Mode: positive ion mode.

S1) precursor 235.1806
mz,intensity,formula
58.065,37,
86.096,999,C5H12N+
235.180,20,C14H23N2O+ precursor
Ion C14H23N2O+, likely [M+H]+ of C14H22N2O; structure open. Retention 4.5 min. Energy setting: 35.

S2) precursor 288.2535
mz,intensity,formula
57.070,94,C4H9+
70.065,192,C4H8N+
71.085,24,C5H11+
81.069,26,C6H9+
88.075,815,C4H10NO+
95.085,21,C7H11+
106.086,999,C4H12NO2+
109.101,23,C8H13+
227.200,101,C14H27O2+
288.253,55,C16H34NO3+ precursor
[M+H]+, C16H33NO3, CCCCCCCCCCCC(=O)N(CCO)CCO, Lauryl diethanolamide [level 2] Branching and double-bond position are not determined by this spectrum. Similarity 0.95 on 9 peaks. Retention 4.5 min. Energy setting: 35.

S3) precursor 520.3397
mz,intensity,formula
60.081,45,C3H10N+
86.096,161,C5H12N+
87.099,34,
104.107,498,C5H14NO+
105.110,106,
125.000,97,C2H6O4P+
147.080,31,
184.073,999,C5H15NO4P+
185.076,189,
253.104,25,
[M+H]+ of LPC 18:2, C26H50NO7P (rule-based lipid annotation). Retention 4.5 min. Energy setting: 35.

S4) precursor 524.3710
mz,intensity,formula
60.081,36,
86.096,151,C5H12N+
104.107,522,C5H14NO+
125.000,68,C2H6O4P+
184.073,999,C5H15NO4P+
524.370,97,C26H55NO7P+ precursor
Fragments are those of a lysophosphatidylcholine. Mass fits LPC 18:0, C26H54NO7P, as [M+H]+. Retention 4.5 min. Energy setting: 35.

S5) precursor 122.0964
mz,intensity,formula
41.038,31,C3H5+
42.034,33,C2H4N+
53.038,57,C4H5+
54.034,29,C3H4N+
55.054,7,
56.049,5,
65.038,14,C5H5+
66.046,11,
68.049,19,C4H6N+
79.054,204,C6H7+
81.044,164,
81.069,61,C6H9+
94.065,8,
95.049,28,
95.060,110,
106.065,39,C7H8N+
107.072,56,C7H9N+•
122.096,999,C8H12N+ precursor
Composition C8H12N+; not identified further. Retention 4.5 min. Energy setting: 35.

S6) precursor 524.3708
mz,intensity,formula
60.081,42,C3H10N+
86.096,154,C5H12N+
87.100,31,
104.107,510,C5H14NO+
105.110,124,
125.000,69,C2H6O4P+
184.073,999,C5H15NO4P+
185.077,212,
[M+H]+ of LPC 18:0, C26H54NO7P (rule-based lipid annotation). Retention 4.5 min. Energy setting: 35.

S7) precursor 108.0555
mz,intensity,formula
54.034,93,C3H4N+
81.044,999,C4H5N2+
108.055,169,C5H6N3+ precursor
Ion C5H6N3+, likely [M+H]+ of C5H5N3; structure open. Retention 4.6 min. Energy setting: 35.
Candidates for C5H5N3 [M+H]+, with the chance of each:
- 2-(1H-imidazol-5-yl)acetonitrile, N#CCc1cnc[nH]1, p=41%
- none of these, p=59%

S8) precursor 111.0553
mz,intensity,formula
40.018,80,C2H2N+
41.038,554,C3H5+
42.034,368,C2H4N+
44.049,144,C2H6N+
46.931,77,
56.049,91,C3H6N+
67.029,142,C3H3N2+
68.013,144,C3H2NO+
69.033,832,C4H5O+
69.044,443,C3H5N2+
82.052,281,
83.049,77,
83.056,589,
84.063,268,
84.080,233,
94.040,129,
95.024,999,C4H3N2O+
Composition C5H7N2O+; not identified further. Retention 4.6 min. Energy setting: 35.

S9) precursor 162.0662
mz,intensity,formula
47.015,30,
53.030,36,
53.038,57,C4H5+
77.039,42,C6H5+
79.054,53,C6H7+
80.049,291,C5H6N+
90.034,76,
99.899,38,
107.060,443,C6H7N2+
117.044,96,
134.071,999,C7H8N3+
135.055,125,C7H7N2O+
158.818,34,
162.066,802,C8H8N3O+ precursor
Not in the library, but it fragments like 3-(2-Furyl)-1H-1,2,4-triazole (c1coc(-c2ncn[nH]2)c1) offset by +26.0157 = +C2H2. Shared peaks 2, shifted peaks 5. So [M+H]+ of C8H7N3O. The link is tentative. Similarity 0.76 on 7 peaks. Retention 4.6 min. Energy setting: 35.

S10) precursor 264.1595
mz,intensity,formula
88.075,245,C4H10NO+
89.079,222,
102.091,280,C5H12NO+
109.064,138,C7H9O+
121.064,370,C8H9O+
122.068,166,
149.096,999,C10H13O+
150.099,421,
151.102,250,
Ion C15H22NO3+, likely [M+H]+ of C15H21NO3; structure open. Retention 4.6 min. Energy setting: 35.
Candidates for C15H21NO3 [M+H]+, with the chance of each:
- 2-(4-methoxyphenyl)-2-methyl-1-morpholin-4-ylpropan-1-one, COc1ccc(C(C)(C)C(=O)N2CCOCC2)cc1, p=6%
- 1-(4-methoxyphenyl)-2-methyl-2-morpholin-4-ylpropan-1-one, COc1ccc(C(=O)C(C)(C)N2CCOCC2)cc1, p=4%
- 2-(2-methoxyphenyl)-2-methyl-1-morpholin-4-ylpropan-1-one, COc1ccccc1C(C)(C)C(=O)N1CCOCC1, p=3%
- none of these, p=87%

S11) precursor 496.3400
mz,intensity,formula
60.081,36,
86.096,168,C5H12N+
104.107,525,C5H14NO+
125.000,77,C2H6O4P+
184.073,999,C5H15NO4P+
496.339,89,C24H51NO7P+ precursor
[M+H]+ of LPC 16:0, C24H50NO7P (rule-based lipid annotation). The spectrum gives chain length, not branching or attachment site. Retention 4.6 min. Energy setting: 35.

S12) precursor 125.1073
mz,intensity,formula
41.038,60,C3H5+
42.034,119,C2H4N+
43.018,10,
43.037,12,
56.049,63,C3H6N+
57.070,228,C4H9+
69.044,491,C3H5N2+
80.049,13,
81.044,183,C4H5N2+
83.060,29,C4H7N2+
84.044,55,
84.064,14,
95.060,95,C5H7N2+
96.068,376,
97.076,184,C5H9N2+
107.060,23,
109.076,225,C6H9N2+
110.083,230,
125.107,999,C7H13N2+ precursor
Composition C7H13N2+; not identified further. Retention 4.6 min. Energy setting: 35.

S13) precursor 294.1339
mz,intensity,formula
58.065,26,
72.044,218,C3H6NO+
73.028,129,C3H5O2+
84.080,55,C5H10N+
91.054,22,
109.064,42,C7H9O+
121.064,147,C8H9O+
130.086,271,C6H12NO2+
135.080,38,
149.096,999,C10H13O+
158.081,28,
175.099,30,
177.091,32,
202.122,48,C13H16NO+
220.133,32,
248.128,119,C14H18NO3+
266.139,53,C14H20NO4+
294.136,24,C15H20NO5+ precursor
Ion C15H20NO5+, likely [M+H]+ of C15H19NO5; structure open. Retention 4.6 min. Energy setting: 35.

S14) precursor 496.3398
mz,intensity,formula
60.081,44,C3H10N+
86.096,169,C5H12N+
87.099,38,
104.107,529,C5H14NO+
105.110,134,
125.000,92,C2H6O4P+
184.073,999,C5H15NO4P+
185.077,259,
lysophosphatidylcholine; LPC 16:0; C24H50NO7P; [M+H]+. Retention 4.6 min. Energy setting: 35.

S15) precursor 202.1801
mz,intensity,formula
41.038,31,C3H5+
44.049,223,C2H6N+
45.033,25,C2H5O+
57.070,140,C4H9+
58.065,93,C3H8N+
59.049,24,C3H7O+
62.060,528,C2H8NO+
67.054,20,C5H7+
81.069,59,C6H9+
83.085,22,C6H11+
84.080,142,C5H10N+ tetrahydropyridinium (piperidine type)
85.064,198,C5H9O+
86.096,46,
88.075,35,
100.112,197,
102.091,999,C5H12NO+
123.117,31,C9H15+
142.159,245,
202.179,183,C11H24NO2+ precursor
Level 2: 4-Hydroxy-1-(2-hydroxyethyl)-2,2,6,6-tetramethylpiperidine | C11H23NO2 | [M+H]+ | CC1(C)CC(O)CC(C)(C)N1CCO. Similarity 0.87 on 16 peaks. Retention 4.6 min. Energy setting: 35.

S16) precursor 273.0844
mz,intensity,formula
121.064,21,
137.045,999,C5H5N4O+
Composition C10H9N8O2+; not identified further. Retention 4.6 min. Energy setting: 35.

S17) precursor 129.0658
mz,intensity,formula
42.034,44,C2H4N+
81.044,36,
82.052,999,
83.060,91,C4H7N2+
111.055,343,C5H7N2O+
129.065,51,C5H9N2O2+ precursor
Ion C5H9N2O2+, likely [M+H]+ of C5H8N2O2; structure open. Retention 4.6 min. Energy setting: 35.
Candidates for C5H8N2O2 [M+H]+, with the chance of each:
- 2-(1H-imidazol-5-yl)ethane-1,1-diol, OC(O)Cc1cnc[nH]1, p=36%
- 2-(1H-imidazol-2-yl)ethane-1,1-diol, OC(O)Cc1ncc[nH]1, p=12%
- 1-(1H-imidazol-2-yl)ethane-1,2-diol, OCC(O)c1ncc[nH]1, p=6%
- none of these, p=46%

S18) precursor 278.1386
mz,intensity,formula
56.049,51,C3H6N+
72.044,29,
74.060,23,
84.080,253,C5H10N+
91.054,27,
93.070,21,
100.039,59,C4H6NO2+
101.047,42,
102.055,84,C4H8NO2+
109.064,63,C7H9O+
114.091,999,C6H12NO+
121.064,456,C8H9O+
142.086,952,C7H12NO2+
149.096,864,C10H13O+
159.080,47,C11H11O+
170.081,266,C8H12NO3+
177.091,91,C11H13O2+
278.138,76,C15H20NO4+ precursor
Ion C15H20NO4+, likely [M+H]+ of C15H19NO4; structure open. Class: Carboxylic acids and derivatives. Retention 4.6 min. Energy setting: 35.

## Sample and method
Source: Homo sapiens
MS platform: Thermo Orbitrap Fusion Lumos Tribrid
Material: bone marrow serum
Time: day 28 after CAR T infusion
Method: HILIC positive
Treatment: CD19 CAR T cell therapy
Clinical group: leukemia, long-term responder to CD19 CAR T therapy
Run details: outcome: Long-term responders
Title: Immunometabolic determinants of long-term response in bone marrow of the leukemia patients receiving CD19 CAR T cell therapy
